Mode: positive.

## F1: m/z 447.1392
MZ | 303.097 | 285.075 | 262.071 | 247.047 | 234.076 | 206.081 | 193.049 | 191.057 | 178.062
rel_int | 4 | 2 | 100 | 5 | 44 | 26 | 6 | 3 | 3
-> C21H22N2O9, seen as [M+H]+. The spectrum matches Trichodermamide C, c1(OC)c(OC)ccc2cc(N(C)C(=O)C3=NOC4C(O)C=CC(O)C4(O)C3)c(=O)oc12 (MSI level 2). Elutes at 3.4 min.
Peak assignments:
  193.049 = C10H9O4+
  206.081 = C11H12NO3+
  234.076 = C12H12NO4+ from *N(C)c1cc2ccc(OC)c(OC)c2oc1=O
  262.071 = C13H12NO5+ from *C(=O)N(C)c1cc2ccc(OC)c(OC)c2oc1=O
  303.097 = C15H15N2O5+

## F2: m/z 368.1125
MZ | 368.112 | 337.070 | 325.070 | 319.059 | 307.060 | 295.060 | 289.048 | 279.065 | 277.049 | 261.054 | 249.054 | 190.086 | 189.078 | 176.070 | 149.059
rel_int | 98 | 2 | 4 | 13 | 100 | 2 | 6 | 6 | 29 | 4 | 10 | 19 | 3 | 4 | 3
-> Bicuculline, C20H17NO6, [M+H]+, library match (level 2). SMILES c12cc3c(cc1CCN(C)C2C1OC(=O)c2c1ccc1c2OCO1)OCO3. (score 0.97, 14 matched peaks). Elutes at 3.5 min.
Peak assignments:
  149.059 = C9H9O2+
  176.070 = C10H10NO2+
  190.086 = C11H12NO2+ from *C1c2cc3c(cc2CCN1C)OCO3
  249.054 = C16H9O3+
  261.054 = C17H9O3+
  277.049 = C17H9O4+ loss of C3H9NO2
  279.065 = C17H11O4+ loss of C3H7NO2
  295.060 = C17H11O5+ loss of C3H7NO
  307.060 = C18H11O5+ loss of C2H7NO
  319.059 = C19H11O5+ loss of CH7NO
  325.070 = C18H13O6+ loss of C2H5N
  337.070 = C19H13O6+ loss of CH5N
  368.112 = C20H18NO6+ (precursor)

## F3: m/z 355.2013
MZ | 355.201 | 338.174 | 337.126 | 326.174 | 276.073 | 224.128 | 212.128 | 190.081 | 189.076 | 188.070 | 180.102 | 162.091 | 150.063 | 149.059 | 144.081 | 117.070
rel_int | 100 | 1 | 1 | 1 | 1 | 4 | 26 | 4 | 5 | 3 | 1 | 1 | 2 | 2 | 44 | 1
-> Yohimbine, C21H26N2O3, [M+H]+, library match (level 2). SMILES COC(=O)C1C(O)CCC2CN3CCc4c([nH]c5ccccc45)C3CC21. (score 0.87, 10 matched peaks). Elutes at 3.6 min.
Peak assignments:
  117.070 = C9H9+
  144.081 = C10H10N+
  162.091 = C10H12NO+
  180.102 = C10H14NO2+
  212.128 = C11H18NO3+
  224.128 = C12H18NO3+
  326.174 = C20H24NO3+ loss of CH3N
  338.174 = C21H24NO3+ loss of NH3
  355.201 = C21H27N2O3+ (precursor)

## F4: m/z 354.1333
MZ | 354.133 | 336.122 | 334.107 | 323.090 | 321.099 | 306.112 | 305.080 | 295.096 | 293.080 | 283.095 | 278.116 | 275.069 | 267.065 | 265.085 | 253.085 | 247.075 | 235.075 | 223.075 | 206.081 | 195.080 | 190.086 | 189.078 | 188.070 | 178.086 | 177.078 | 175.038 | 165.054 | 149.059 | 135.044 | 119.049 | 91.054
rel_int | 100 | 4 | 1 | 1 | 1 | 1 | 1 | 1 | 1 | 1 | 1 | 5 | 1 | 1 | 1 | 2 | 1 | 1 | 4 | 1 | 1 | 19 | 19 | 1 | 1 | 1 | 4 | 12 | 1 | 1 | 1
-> Level 2: Protopine | C20H19NO5 | [M+H]+ | CN1CCc2cc3c(cc2C(=O)Cc2ccc4c(c2C1)OCO4)OCO3 The spectrum does not separate it from 3-methyl-8,10,20,22-tetraoxa-3-azapentacyclo[15.7.0.0,.0,.0,]tetracosa-1(17),5,7(11),12,18,23-hexaen-14-one (CN1Cc2cc3c(cc2CCC(=O)c2cc4c(cc2C1)OCO4)OCO3). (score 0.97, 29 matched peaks). Elutes at 3.6 min.
Peak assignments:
  119.049 = C8H7O+
  135.044 = C8H7O2+
  149.059 = C9H9O2+
  165.054 = C9H9O3+
  175.038 = C10H7O3+
  178.086 = C10H12NO2+
  188.070 = C11H10NO2+
  189.078 = C11H11NO2+•
  190.086 = C11H12NO2+
  195.080 = C14H11O+
  206.081 = C11H12NO3+
  223.075 = C15H11O2+
  235.075 = C16H11O2+
  247.075 = C17H11O2+
  253.085 = C16H13O3+
  265.085 = C17H13O3+ loss of C3H7NO2
  267.065 = C16H11O4+ loss of C4H9NO
  275.069 = C18H11O3+ loss of C2H9NO2
  278.116 = C18H16NO2+ loss of C2H4O3
  283.095 = C17H15O4+ loss of C3H5NO
  293.080 = C18H13O4+ loss of C2H7NO
  295.096 = C18H15O4+ loss of C2H5NO
  305.080 = C19H13O4+ loss of CH7NO
  306.112 = C19H16NO3+ loss of CH4O2
  323.090 = C19H15O5+ loss of CH5N
  336.122 = C20H18NO4+ loss of H2O
  354.133 = C20H20NO5+ (precursor)

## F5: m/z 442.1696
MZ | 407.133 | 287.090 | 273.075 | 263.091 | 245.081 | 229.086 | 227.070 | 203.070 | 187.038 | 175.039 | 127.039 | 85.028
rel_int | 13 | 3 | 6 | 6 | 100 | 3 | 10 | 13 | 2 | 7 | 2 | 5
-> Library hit: Praeroside II; C20H24O10; [M+NH4]+; CC1(C)Oc2ccc3ccc(=O)oc3c2C(O)C1OC1OC(CO)C(O)C(O)C1O. Isomers are not excluded. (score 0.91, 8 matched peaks). Elutes at 3.7 min.
Peak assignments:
  85.028 = C4H5O2+
  203.070 = C12H11O3+
  227.070 = C14H11O3+
  229.086 = C14H13O3+
  245.081 = C14H13O4+
  263.091 = C14H15O5+

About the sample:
Mass spectrometer: Q Exactive
Material: NIH natural product standard mixture
Treatment: post-column sodium acetate
Dataset: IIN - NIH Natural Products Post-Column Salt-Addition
Keywords: NIH Natural Product Library, MS/MS, Salt Adducts, Ion Identity Networking
